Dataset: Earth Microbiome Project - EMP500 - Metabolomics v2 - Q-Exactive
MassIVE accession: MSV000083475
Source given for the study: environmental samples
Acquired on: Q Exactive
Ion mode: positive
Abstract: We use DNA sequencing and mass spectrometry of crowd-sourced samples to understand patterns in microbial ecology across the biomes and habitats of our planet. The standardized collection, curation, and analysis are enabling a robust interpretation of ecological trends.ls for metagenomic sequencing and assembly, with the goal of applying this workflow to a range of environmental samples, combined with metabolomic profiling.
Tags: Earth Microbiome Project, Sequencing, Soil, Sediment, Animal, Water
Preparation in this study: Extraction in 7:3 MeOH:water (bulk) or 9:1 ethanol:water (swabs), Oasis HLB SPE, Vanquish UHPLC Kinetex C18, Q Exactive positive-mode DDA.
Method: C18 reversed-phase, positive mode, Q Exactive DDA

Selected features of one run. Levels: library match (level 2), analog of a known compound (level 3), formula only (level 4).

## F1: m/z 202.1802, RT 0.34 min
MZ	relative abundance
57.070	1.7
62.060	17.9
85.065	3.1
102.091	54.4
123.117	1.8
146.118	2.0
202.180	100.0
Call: Neutral formula C11H23NO2 ([M+H]+); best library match 4-Hydroxy-1-(2-hydroxyethyl)-2,2,6,6-tetramethylpiperidine, SMILES CC1(C)CC(O)CC(C)(C)N1CCO.
Peak assignments: 62.060 = C2H8NO+ | 85.065 = C5H9O+ | 102.091 = C5H12NO+ | 123.117 = C9H15+ | 146.118 = C7H16NO2+ | 202.180 = C11H24NO2+ (precursor)

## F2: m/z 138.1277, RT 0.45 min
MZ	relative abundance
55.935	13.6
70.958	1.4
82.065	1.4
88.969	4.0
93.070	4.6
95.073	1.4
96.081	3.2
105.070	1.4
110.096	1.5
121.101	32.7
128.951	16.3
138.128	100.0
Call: Composition C9H16N+; not identified further. Estimated probability 0.99.
Peak assignments: 82.065 = C5H8N+ | 93.070 = C7H9+ | 96.081 = C6H10N+ | 110.096 = C7H12N+ | 121.101 = C9H13+ | 138.128 = C9H16N+ (precursor)

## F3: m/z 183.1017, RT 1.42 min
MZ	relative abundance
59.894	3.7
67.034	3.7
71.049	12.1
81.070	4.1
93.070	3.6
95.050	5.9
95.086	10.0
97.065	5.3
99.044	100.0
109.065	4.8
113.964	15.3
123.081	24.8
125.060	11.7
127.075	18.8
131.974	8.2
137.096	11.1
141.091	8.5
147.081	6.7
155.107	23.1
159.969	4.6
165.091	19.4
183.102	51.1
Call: Composition C10H15O3+; not identified further. Estimated probability 1.00.
Peak assignments: 71.049 = C4H7O+ | 81.070 = C6H9+ | 95.050 = C6H7O+ | 95.086 = C7H11+ | 97.065 = C6H9O+ | 99.044 = C5H7O2+ | 109.065 = C7H9O+ | 123.081 = C8H11O+ | 125.060 = C7H9O2+ | 127.075 = C7H11O2+ | 137.096 = C9H13O+ | 141.091 = C8H13O2+ | 147.081 = C10H11O+ | 155.107 = C9H15O2+ | 165.091 = C10H13O2+ | 183.102 = C10H15O3+ (precursor)

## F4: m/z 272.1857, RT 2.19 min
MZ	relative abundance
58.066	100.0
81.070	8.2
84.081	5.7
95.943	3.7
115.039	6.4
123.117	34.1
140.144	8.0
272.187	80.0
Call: C14H26NO4+; most likely C14H25NO4 as [M+H]+. No structure assigned. Class: Fatty Acyls. Estimated probability 0.98.
Chance of each structure for C14H25NO4 [M+H]+: COC(=O)CCC(=O)OC1CC(C)(C)NC(C)(C)C1, p=0.25 | CC1(C)CC(OC(=O)CCCC(=O)O)CC(C)(C)N1, p=0.23 | CC(CC(=O)OC1CC(C)(C)NC(C)(C)C1)C(=O)O, p=0.04 | none of these, p=0.48
Peak assignments: 58.066 = C3H8N+ | 81.070 = C6H9+ | 84.081 = C5H10N+ | 115.039 = C5H7O3+ | 123.117 = C9H15+ | 140.144 = C9H18N+ | 272.187 = C14H26NO4+ (precursor)

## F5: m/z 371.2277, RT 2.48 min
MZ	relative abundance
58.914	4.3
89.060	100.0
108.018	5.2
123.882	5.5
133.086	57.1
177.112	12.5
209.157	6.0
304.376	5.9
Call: C16H34O9, seen as [M+H]+; assigned to Octaethylene glycol, OCCOCCOCCOCCOCCOCCOCCOCCO. Class: Organooxygen compounds. Estimated probability 0.90.
Chance of each structure for C16H34O9 [M+H]+: Octaethylene glycol, OCCOCCOCCOCCOCCOCCOCCOCCO, p=0.90 | none of these, p=0.10
Peak assignments: 89.060 = C4H9O2+ | 133.086 = C6H13O3+ | 177.112 = C8H17O4+

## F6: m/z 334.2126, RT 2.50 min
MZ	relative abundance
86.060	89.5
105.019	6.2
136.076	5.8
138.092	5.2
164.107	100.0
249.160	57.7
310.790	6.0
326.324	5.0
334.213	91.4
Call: C18H28N3O3+; most likely C18H27N3O3 as [M+H]+. No structure assigned. Estimated probability 0.81.
Peak assignments: 86.060 = C4H8NO+ | 136.076 = C8H10NO+ | 138.092 = C8H12NO+ | 164.107 = C10H14NO+ | 249.160 = C14H21N2O2+ | 334.213 = C18H28N3O3+ (precursor)

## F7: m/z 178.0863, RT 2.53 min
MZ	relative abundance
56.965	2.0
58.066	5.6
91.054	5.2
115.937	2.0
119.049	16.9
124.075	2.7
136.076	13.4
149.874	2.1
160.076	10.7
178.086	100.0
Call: Composition C10H12NO2+; not identified further. Estimated probability 1.00.
Peak assignments: 58.066 = C3H8N+ | 91.054 = C7H7+ | 119.049 = C8H7O+ | 124.075 = C7H10NO+ | 136.076 = C8H10NO+ | 160.076 = C10H10NO+ | 178.086 = C10H12NO2+ (precursor)

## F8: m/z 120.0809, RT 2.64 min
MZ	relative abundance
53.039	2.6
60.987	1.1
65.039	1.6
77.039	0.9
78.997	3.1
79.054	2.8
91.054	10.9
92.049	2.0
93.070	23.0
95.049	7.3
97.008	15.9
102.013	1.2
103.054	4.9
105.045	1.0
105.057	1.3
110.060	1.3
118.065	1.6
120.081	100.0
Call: Composition C8H10N+; not identified further. Estimated probability 1.00.
Peak assignments: 53.039 = C4H5+ | 65.039 = C5H5+ | 79.054 = C6H7+ | 91.054 = C7H7+ | 92.049 = C6H6N+ | 93.070 = C7H9+ | 103.054 = C8H7+ | 120.081 = C8H10N+ (precursor)

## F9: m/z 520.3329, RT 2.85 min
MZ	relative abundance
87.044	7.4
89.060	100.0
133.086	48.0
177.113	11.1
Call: undecaethylene glycol, C22H46O12, [M+NH4]+, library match (level 2). SMILES OCCOCCOCCOCCOCCOCCOCCOCCOCCOCCOCCO. Belongs to Organooxygen compounds.
Peak assignments: 87.044 = C4H7O2+ | 89.060 = C4H9O2+ | 133.086 = C6H13O3+ | 177.113 = C8H17O4+

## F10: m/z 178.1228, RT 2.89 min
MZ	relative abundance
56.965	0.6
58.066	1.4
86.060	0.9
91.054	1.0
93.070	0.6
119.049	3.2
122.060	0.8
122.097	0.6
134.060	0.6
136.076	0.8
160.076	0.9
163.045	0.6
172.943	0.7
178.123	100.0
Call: C11H16NO+; most likely C11H15NO as [M+H]+. No structure assigned. Class: Benzene and substituted derivatives. Estimated probability 0.95.
Peak assignments: 58.066 = C3H8N+ | 86.060 = C4H8NO+ | 91.054 = C7H7+ | 93.070 = C7H9+ | 119.049 = C8H7O+ | 122.060 = C7H8NO+ | 122.097 = C8H12N+ | 134.060 = C8H8NO+ | 136.076 = C8H10NO+ | 178.123 = C11H16NO+ (precursor)

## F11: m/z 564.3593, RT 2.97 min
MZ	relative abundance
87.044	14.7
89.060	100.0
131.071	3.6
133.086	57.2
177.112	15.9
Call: Level 3: C24H50O13 | [M+NH4]+ | dodecaethylene glycol or isomer | OCCOCCOCCOCCOCCOCCOCCOCCOCCOCCOCCOCCO. (Organic oxygen compounds / Organooxygen compounds).
Peak assignments: 87.044 = C4H7O2+ | 89.060 = C4H9O2+ | 131.071 = C6H11O3+ | 133.086 = C6H13O3+ | 177.112 = C8H17O4+

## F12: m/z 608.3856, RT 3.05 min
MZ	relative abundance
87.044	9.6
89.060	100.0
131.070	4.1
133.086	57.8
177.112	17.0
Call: C26H54O14, seen as [M+NH4]+; assigned to HO-PEG13-OH, OCCOCCOCCOCCOCCOCCOCCOCCOCCOCCOCCOCCOCCO. Class: Organooxygen compounds. Estimated probability 0.97.
Chance of each structure for C26H54O14 [M+NH4]+: HO-PEG13-OH, OCCOCCOCCOCCOCCOCCOCCOCCOCCOCCOCCOCCOCCO, p=0.97 | none of these, p=0.03
Peak assignments: 87.044 = C4H7O2+ | 89.060 = C4H9O2+ | 131.070 = C6H11O3+ | 133.086 = C6H13O3+ | 177.112 = C8H17O4+

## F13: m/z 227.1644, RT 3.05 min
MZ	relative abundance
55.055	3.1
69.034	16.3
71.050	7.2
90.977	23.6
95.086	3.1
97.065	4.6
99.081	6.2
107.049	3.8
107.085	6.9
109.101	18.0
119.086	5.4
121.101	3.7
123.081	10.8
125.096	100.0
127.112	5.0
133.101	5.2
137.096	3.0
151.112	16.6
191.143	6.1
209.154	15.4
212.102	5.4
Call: Composition C13H23O3+; not identified further. Estimated probability 1.00.
Peak assignments: 69.034 = C4H5O+ | 71.050 = C4H7O+ | 97.065 = C6H9O+ | 99.081 = C6H11O+ | 107.085 = C8H11+ | 109.101 = C8H13+ | 119.086 = C9H11+ | 123.081 = C8H11O+ | 125.096 = C8H13O+ | 127.112 = C8H15O+ | 133.101 = C10H13+ | 151.112 = C10H15O+ | 191.143 = C13H19O+ | 209.154 = C13H21O2+

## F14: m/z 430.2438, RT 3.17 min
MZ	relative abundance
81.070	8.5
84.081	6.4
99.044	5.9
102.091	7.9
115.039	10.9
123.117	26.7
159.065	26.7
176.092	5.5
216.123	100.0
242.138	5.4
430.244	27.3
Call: Composition C21H36NO8+; not identified further. Class: Carboxylic acids and derivatives. Estimated probability 0.99.
Peak assignments: 81.070 = C6H9+ | 84.081 = C5H10N+ | 99.044 = C5H7O2+ | 102.091 = C5H12NO+ | 115.039 = C5H7O3+ | 123.117 = C9H15+ | 159.065 = C7H11O4+ | 176.092 = C7H14NO4+ | 216.123 = C10H18NO4+ | 242.138 = C12H20NO4+ | 430.244 = C21H36NO8+ (precursor)

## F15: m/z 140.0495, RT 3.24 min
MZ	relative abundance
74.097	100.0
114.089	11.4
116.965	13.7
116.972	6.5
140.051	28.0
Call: Not annotated.

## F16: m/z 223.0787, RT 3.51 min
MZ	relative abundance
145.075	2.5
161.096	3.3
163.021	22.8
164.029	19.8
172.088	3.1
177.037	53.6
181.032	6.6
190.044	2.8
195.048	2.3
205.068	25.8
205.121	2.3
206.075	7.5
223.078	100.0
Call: Composition C12H15O2S+; not identified further. Estimated probability 0.99.
Peak assignments: 161.096 = C11H13O+ | 163.021 = C9H7OS+ | 164.029 = C9H8OS+• | 177.037 = C10H9OS+ | 181.032 = C9H9O2S+ | 195.048 = C10H11O2S+ | 205.068 = C12H13OS+ | 223.078 = C12H15O2S+ (precursor)

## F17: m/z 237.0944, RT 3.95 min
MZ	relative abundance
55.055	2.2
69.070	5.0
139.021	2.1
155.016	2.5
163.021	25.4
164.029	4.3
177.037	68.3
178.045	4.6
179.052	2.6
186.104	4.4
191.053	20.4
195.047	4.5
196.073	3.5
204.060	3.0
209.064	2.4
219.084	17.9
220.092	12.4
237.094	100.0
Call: Composition C13H17O2S+; not identified further. Estimated probability 0.98.
Peak assignments: 69.070 = C5H9+ | 163.021 = C9H7OS+ | 177.037 = C10H9OS+ | 191.053 = C11H11OS+ | 195.047 = C10H11O2S+ | 219.084 = C13H15OS+ | 220.092 = C13H16OS+• | 237.094 = C13H17O2S+ (precursor)

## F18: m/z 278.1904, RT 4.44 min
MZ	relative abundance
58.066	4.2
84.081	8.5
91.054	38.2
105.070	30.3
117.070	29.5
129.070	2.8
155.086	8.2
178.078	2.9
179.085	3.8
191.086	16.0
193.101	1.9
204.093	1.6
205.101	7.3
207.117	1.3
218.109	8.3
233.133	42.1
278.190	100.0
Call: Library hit: Amitriptyline; C20H23N; [M+H]+; CN(C)CCC=C1c2ccccc2CCc2ccccc21. Belongs to Dibenzocycloheptenes.
Peak assignments: 58.066 = C3H8N+ dimethyliminium | 84.081 = C5H10N+ | 91.054 = C7H7+ benzyl/tropylium | 105.070 = C8H9+ | 117.070 = C9H9+ | 129.070 = C10H9+ | 155.086 = C12H11+ | 179.085 = C14H11+ | 191.086 = C15H11+ | 193.101 = C15H13+ | 205.101 = C16H13+ | 207.117 = C16H15+ | 218.109 = C17H14+• | 233.133 = C18H17+ | 278.190 = C20H24N+ (precursor)

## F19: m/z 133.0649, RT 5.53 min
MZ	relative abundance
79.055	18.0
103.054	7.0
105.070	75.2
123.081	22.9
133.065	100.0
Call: Composition C9H9O+; not identified further. Class: Benzene and substituted derivatives. Estimated probability 1.00.
Peak assignments: 79.055 = C6H7+ | 103.054 = C8H7+ | 105.070 = C8H9+ | 133.065 = C9H9O+ (precursor)

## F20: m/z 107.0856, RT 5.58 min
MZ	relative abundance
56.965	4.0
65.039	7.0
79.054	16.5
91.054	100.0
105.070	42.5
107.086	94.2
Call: Composition C8H11+; not identified further. Estimated probability 1.00.
Peak assignments: 65.039 = C5H5+ | 79.054 = C6H7+ | 91.054 = C7H7+ | 107.086 = C8H11+ (precursor)
